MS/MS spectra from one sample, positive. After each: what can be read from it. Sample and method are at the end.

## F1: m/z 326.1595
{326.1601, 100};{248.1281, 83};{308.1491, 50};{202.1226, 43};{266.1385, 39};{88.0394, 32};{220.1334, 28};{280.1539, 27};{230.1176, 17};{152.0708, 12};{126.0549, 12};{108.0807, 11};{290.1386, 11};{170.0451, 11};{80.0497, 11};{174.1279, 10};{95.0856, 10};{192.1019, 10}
Ion C16H24NO6+, likely [M+H]+ of C16H23NO6; structure open. (p = 0.76). Retention 2.9 min.
Assigned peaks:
m/z 80.0497 C5H6N+
m/z 88.0394 C3H6NO2+
m/z 95.0856 C7H11+
m/z 108.0807 C7H10N+
m/z 126.0549 C6H8NO2+
m/z 152.0708 C8H10NO2+
m/z 170.0451 C7H8NO4+
m/z 174.1279 C12H16N+
m/z 192.1019 C11H14NO2+
m/z 202.1226 C13H16NO+
m/z 220.1334 C13H18NO2+
m/z 230.1176 C14H16NO2+ (loss of C2H8O4)
m/z 248.1281 C14H18NO3+ (loss of C2H6O3)
m/z 266.1385 C14H20NO4+ (loss of C2H4O2)
m/z 280.1539 C15H22NO4+ (loss of CH2O2)
m/z 290.1386 C16H20NO4+ (loss of 2 H2O)
m/z 308.1491 C16H22NO5+ (loss of H2O)
m/z 326.1601 C16H24NO6+ (precursor)

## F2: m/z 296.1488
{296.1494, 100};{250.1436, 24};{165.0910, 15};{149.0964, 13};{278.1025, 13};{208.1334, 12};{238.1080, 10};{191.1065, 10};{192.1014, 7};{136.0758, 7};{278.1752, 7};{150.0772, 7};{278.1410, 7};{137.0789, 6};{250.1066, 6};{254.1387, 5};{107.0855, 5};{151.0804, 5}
Ion C15H22NO5+, likely [M+H]+ of C15H21NO5; structure open. (p = 0.87). Retention 2.9 min.
Assigned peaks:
m/z 107.0855 C8H11+
m/z 136.0758 C8H10NO+
m/z 149.0964 C10H13O+
m/z 165.0910 C10H13O2+
m/z 191.1065 C12H15O2+
m/z 192.1014 C11H14NO2+
m/z 208.1334 C12H18NO2+ (loss of C3H4O3)
m/z 238.1080 C12H16NO4+ (loss of C3H6O)
m/z 250.1066 C13H16NO4+ (loss of C2H6O)
m/z 250.1436 C14H20NO3+ (loss of CH2O2)
m/z 254.1387 C13H20NO4+ (loss of C2H2O)
m/z 296.1494 C15H22NO5+ (precursor)

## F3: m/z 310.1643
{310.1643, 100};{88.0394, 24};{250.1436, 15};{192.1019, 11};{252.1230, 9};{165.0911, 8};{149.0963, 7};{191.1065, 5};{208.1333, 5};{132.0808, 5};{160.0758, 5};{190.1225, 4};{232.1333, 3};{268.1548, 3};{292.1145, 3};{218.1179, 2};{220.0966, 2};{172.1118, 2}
Ion formula C16H24NO5+; adduct and structure open. (p = 1.00). Retention 3.0 min.
Assigned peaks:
m/z 88.0394 C3H6NO2+
m/z 132.0808 C9H10N+
m/z 149.0963 C10H13O+
m/z 160.0758 C10H10NO+
m/z 165.0911 C10H13O2+
m/z 172.1118 C12H14N+
m/z 190.1225 C12H16NO+
m/z 191.1065 C12H15O2+
m/z 192.1019 C11H14NO2+
m/z 208.1333 C12H18NO2+
m/z 218.1179 C13H16NO2+ (loss of C3H8O3)
m/z 220.0966 C12H14NO3+ (loss of C4H10O2)
m/z 232.1333 C14H18NO2+ (loss of C2H6O3)
m/z 250.1436 C14H20NO3+ (loss of C2H4O2)
m/z 252.1230 C13H18NO4+ (loss of C3H6O)
m/z 268.1548 C14H22NO4+ (loss of C2H2O)
m/z 310.1643 C16H24NO5+ (precursor)

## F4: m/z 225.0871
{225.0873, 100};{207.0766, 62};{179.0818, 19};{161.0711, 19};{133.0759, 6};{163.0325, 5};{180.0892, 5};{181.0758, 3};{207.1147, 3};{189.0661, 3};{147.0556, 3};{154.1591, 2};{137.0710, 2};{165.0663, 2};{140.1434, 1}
Ion C10H13N2O4+, likely [M+H]+ of C10H12N2O4; structure open. (p = 0.92). Retention 3.0 min.
Assigned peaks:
m/z 133.0759 C8H9N2+ (loss of C2H4O4)
m/z 147.0556 C8H7N2O+ (loss of C2H6O3)
m/z 161.0711 C9H9N2O+ (loss of CH2O2 + H2O)
m/z 179.0818 C9H11N2O2+ (loss of CH2O2)
m/z 189.0661 C10H9N2O2+ (loss of 2 H2O)
m/z 207.0766 C10H11N2O3+ (loss of H2O)
m/z 225.0873 C10H13N2O4+ (precursor)
Structure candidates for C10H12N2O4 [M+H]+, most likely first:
3-[5-(2-carboxyethyl)pyrazin-2-yl]propanoic acid, O=C(O)CCc1cnc(CCC(=O)O)cn1, p=23%
none of these, p=77%

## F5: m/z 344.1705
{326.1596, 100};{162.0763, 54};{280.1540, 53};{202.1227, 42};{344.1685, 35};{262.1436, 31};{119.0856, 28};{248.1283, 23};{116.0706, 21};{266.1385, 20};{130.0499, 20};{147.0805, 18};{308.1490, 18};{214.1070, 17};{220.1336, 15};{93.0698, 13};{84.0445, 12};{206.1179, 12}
Ion formula C16H26NO7+; adduct and structure open. (p = 1.00). Retention 3.0 min.
Assigned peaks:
m/z 84.0445 C4H6NO+
m/z 93.0698 C7H9+
m/z 116.0706 C5H10NO2+
m/z 119.0856 C9H11+
m/z 130.0499 C5H8NO3+
m/z 147.0805 C10H11O+
m/z 162.0763 C6H12NO4+
m/z 202.1227 C13H16NO+
m/z 206.1179 C12H16NO2+
m/z 214.1070 C10H16NO4+
m/z 220.1336 C13H18NO2+
m/z 248.1283 C14H18NO3+ (loss of C2H8O4)
m/z 262.1436 C15H20NO3+ (loss of CH6O4)
m/z 266.1385 C14H20NO4+ (loss of C2H6O3)
m/z 280.1540 C15H22NO4+ (loss of CH2O2 + H2O)
m/z 308.1490 C16H22NO5+ (loss of 2 H2O)
m/z 326.1596 C16H24NO6+ (loss of H2O)
m/z 344.1685 C16H26NO7+ (precursor)

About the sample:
Source given for the study: environmental samples
Mass spectrometer: Q Exactive
Preparation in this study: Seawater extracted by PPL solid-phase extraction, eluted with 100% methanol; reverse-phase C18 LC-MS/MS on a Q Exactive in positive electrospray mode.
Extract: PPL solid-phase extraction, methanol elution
Latitude and longitude as deposited: 34.85 N, 121.55 W
Method: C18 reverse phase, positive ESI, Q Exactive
Material: seawater dissolved organic matter
Study: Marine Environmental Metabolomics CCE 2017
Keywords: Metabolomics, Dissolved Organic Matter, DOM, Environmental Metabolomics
